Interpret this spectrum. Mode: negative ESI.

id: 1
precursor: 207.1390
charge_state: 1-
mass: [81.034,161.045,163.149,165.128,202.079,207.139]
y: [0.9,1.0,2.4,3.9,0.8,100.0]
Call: C13H19O2-; most likely C13H20O2 as [M-H]-. No structure assigned. Confidence 0.99.
Fragment ions: m/z 81.034 C5H5O-; m/z 163.149 C12H19- (CO2 lost); m/z 165.128 C11H17O- (C2H2O lost); m/z 207.139 C13H19O2- (precursor)
Candidates for C13H20O2 [M-H]-, with the chance of each: 5-Heptylresorcinol, CCCCCCCc1cc(O)cc(O)c1: 0.32; 5-(5-methylhexyl)benzene-1,3-diol, CC(C)CCCCc1cc(O)cc(O)c1: 0.05; not listed: 0.63
